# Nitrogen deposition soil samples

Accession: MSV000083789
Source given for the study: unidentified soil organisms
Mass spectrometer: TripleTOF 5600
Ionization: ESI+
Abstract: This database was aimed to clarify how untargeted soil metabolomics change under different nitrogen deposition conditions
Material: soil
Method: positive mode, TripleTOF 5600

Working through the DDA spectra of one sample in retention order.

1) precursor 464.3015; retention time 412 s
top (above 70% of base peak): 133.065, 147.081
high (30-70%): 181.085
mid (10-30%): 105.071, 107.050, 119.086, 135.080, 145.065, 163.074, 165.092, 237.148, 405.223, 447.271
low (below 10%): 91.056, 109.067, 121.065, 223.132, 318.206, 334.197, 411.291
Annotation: Composition C26H42NO6+; not identified further.

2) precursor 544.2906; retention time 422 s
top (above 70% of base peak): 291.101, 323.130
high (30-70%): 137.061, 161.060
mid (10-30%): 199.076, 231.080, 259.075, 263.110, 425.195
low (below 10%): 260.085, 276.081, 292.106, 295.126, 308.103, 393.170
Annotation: Peaks explained: 323.130 C20H19O4+, 291.101 C19H15O3+, 161.060 C10H9O2+, 137.061 C8H9O2+. Likely formula C30H38O8 ([M+NH4]+, ion C30H42NO8+). Class: 2-arylbenzofuran flavonoids.
Possible structures for C30H38O8 [M+NH4]+ (probability): COc1cc(C2Oc3c(OC)cc(C=CCOC(=O)CC(C)C)cc3C2COC(=O)CC(C)C)ccc1O, p=49% | other, p=51%

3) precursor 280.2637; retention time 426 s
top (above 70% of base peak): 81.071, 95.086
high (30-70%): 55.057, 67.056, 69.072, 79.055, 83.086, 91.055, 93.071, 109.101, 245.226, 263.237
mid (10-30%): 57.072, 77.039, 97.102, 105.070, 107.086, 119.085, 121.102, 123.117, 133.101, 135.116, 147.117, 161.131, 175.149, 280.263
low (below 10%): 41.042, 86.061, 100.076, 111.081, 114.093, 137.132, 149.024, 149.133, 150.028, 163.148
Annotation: Main product ions: 95.086 C7H11+, 81.071 C6H9+, 67.056 C5H7+. Composition C18H34NO+; not identified further. Class: Fatty Acyls.

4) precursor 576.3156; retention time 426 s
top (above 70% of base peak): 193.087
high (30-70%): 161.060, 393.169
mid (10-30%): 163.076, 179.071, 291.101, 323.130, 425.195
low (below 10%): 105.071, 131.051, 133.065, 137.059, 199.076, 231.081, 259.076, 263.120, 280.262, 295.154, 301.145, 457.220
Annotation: Fragment formulas: 457.220 C26H33O7+, 291.101 C19H15O3+, 193.087 C11H13O3+, 179.071 C10H11O3+, 163.076 C10H11O2+, 161.060 C10H9O2+. Likely formula C31H42O9 ([M+NH4]+, ion C31H46NO9+).
Possible structures for C31H42O9 [M+NH4]+ (probability): COc1cc(C(OC)C(COC(=O)CC(C)C)Oc2ccc(C=CCOC(=O)CC(C)C)cc2OC)ccc1O, p=13% | other, p=87%

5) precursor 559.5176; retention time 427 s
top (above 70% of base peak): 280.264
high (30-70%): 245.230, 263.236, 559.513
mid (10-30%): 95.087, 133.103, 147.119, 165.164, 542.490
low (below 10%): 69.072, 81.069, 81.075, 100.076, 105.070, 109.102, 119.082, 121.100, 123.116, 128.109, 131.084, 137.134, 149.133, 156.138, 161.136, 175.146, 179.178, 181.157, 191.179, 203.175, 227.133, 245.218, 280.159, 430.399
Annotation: Composition C36H67N2O2+; not identified further.

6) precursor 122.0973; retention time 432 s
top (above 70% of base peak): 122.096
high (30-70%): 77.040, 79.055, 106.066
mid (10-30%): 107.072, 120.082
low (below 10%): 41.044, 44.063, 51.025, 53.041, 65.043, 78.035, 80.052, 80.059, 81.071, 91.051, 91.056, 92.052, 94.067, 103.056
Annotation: Fragments: 106.066 C7H8N+, 79.055 C6H7+, 77.040 C6H5+. Likely formula C8H11N ([M+H]+, ion C8H12N+). Class: Pyridines and derivatives.
Possible structures for C8H11N [M+H]+ (probability): 2,4,6-Trimethylpyridine, Cc1cc(C)nc(C)c1, p=28% | 2,3,6-trimethylpyridine, Cc1ccc(C)c(C)n1, p=6% | 2,3,5-Trimethylpyridine, Cc1cnc(C)c(C)c1, p=4% | other, p=62%

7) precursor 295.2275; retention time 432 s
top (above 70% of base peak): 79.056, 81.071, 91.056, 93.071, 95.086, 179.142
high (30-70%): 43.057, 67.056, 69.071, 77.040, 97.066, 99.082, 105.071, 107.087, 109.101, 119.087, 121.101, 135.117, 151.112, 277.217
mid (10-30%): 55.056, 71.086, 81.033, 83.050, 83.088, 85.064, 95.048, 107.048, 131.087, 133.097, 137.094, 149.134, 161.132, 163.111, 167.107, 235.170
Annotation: Peaks explained: 93.071 C7H9+, 81.071 C6H9+, 79.056 C6H7+. Likely formula C18H30O3 ([M+H]+, ion C18H31O3+).

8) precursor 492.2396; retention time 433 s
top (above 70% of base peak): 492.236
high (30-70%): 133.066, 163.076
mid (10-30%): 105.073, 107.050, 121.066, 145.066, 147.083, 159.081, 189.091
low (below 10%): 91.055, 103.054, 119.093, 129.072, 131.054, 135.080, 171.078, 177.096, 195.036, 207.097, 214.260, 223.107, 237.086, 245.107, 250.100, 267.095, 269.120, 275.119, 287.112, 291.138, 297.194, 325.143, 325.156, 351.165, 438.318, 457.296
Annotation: Fragments: 163.076 C10H11O2+, 133.066 C9H9O+. Composition C29H34NO6+; not identified further.

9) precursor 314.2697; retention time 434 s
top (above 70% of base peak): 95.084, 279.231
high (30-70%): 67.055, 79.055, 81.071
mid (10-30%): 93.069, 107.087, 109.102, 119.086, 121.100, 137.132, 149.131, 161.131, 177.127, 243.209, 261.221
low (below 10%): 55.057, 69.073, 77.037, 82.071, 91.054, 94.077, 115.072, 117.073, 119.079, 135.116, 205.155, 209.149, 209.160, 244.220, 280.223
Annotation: Peaks explained: 279.231 C18H31O2+, 81.071 C6H9+, 67.055 C5H7+. Likely formula C18H32O3 ([M+NH4]+, ion C18H36NO3+).

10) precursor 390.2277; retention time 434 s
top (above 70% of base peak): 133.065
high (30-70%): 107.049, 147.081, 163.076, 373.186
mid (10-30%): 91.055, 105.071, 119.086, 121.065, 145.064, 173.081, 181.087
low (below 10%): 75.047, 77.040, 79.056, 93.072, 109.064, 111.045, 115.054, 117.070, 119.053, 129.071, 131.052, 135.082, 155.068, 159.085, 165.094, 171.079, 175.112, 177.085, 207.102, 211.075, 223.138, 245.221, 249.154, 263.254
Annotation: Fragment formulas: 163.076 C10H11O2+, 133.065 C9H9O+, 107.049 C7H7O+. Composition C22H32NO5+; not identified further.

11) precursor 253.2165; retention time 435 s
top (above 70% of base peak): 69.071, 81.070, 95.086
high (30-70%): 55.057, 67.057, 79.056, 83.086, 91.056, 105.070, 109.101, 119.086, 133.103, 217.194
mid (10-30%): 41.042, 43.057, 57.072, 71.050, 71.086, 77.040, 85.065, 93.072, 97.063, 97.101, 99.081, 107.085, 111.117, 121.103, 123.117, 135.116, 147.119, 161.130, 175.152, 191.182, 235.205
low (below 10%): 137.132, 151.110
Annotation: Fragments: 95.086 C7H11+, 91.056 C7H7+, 81.070 C6H9+, 69.071 C5H9+. Composition C16H29O2+; not identified further.

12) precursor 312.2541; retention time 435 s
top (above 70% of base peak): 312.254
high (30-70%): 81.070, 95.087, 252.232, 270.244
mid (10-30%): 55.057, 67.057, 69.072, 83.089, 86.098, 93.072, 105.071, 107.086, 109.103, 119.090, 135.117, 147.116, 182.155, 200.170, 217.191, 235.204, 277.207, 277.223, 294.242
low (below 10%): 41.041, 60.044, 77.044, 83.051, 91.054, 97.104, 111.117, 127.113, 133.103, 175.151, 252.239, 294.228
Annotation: Main product ions: 270.244 C16H32NO2+, 252.232 C16H30NO+, 95.087 C7H11+, 81.070 C6H9+. Composition C18H34NO3+; not identified further.

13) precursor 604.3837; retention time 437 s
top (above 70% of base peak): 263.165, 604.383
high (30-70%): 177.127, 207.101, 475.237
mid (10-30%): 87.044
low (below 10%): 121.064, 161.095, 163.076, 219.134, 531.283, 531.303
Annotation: Assigned ions: 263.165 C16H23O3+, 207.101 C12H15O3+, 177.127 C12H17O+. [M+NH4]+ of C34H50O8: Cc1cc(CCC(=O)OCCOCCOCCOC(=O)CCc2cc(C)c(O)c(C(C)(C)C)c2)cc(C(C)(C)C)c1O, or an isomer much like it. Class: Benzene and substituted derivatives.
Possible structures for C34H50O8 [M+NH4]+ (probability): Cc1cc(CCC(=O)OCCOCCOCCOC(=O)CCc2cc(C)c(O)c(C(C)(C)C)c2)cc(C(C)(C)C)c1O, p=40% | Cc1cc(O)c(C(C)(C)C)cc1CCC(=O)OCCOCCOCCOC(=O)CCc1cc(C(C)(C)C)c(O)cc1C, p=5% | other, p=55%

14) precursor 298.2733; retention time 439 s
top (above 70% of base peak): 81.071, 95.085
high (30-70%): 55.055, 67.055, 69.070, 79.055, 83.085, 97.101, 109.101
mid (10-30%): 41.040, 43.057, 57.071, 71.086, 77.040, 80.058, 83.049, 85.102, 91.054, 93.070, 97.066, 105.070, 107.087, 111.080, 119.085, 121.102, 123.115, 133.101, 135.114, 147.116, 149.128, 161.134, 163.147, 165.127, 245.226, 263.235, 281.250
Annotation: Ion formula probably C18H36NO2+. This ion alone may not settle the call.

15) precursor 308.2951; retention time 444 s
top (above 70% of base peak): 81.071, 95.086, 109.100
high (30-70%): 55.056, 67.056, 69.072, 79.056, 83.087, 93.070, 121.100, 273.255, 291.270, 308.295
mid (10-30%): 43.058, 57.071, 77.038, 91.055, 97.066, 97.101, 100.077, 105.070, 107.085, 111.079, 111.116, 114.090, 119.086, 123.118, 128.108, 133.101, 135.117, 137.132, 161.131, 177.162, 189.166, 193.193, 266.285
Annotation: Assigned ions: 291.270 C20H35O+, 109.100 C8H13+, 95.086 C7H11+, 81.071 C6H9+, 69.072 C5H9+, 67.056 C5H7+. Composition C20H38NO+; not identified further.

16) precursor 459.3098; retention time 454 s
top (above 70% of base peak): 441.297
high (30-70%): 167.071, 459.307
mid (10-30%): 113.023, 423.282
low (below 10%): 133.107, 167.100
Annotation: No annotation.

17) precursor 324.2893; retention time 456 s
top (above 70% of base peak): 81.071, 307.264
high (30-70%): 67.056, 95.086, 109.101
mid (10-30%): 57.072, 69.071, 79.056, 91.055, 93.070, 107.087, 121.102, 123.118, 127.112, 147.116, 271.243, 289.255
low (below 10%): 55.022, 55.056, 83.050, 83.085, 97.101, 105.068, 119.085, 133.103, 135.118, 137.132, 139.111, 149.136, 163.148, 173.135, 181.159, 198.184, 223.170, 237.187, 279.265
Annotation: Fragments: 307.264 C20H35O2+, 95.086 C7H11+, 81.071 C6H9+, 67.056 C5H7+. Composition C20H38NO2+; not identified further.

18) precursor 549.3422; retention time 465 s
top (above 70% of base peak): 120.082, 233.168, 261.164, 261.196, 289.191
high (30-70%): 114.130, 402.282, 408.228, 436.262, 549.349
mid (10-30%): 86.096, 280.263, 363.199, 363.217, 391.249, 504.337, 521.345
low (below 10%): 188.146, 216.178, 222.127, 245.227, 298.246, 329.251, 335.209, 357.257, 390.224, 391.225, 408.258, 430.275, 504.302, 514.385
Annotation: Main product ions: 289.191 C17H25N2O2+, 261.196 C16H25N2O+, 120.082 C8H10N+. Likely formula C32H44N4O4 ([M+H]+, ion C32H45N4O4+). Class: Carboxylic acids and derivatives.
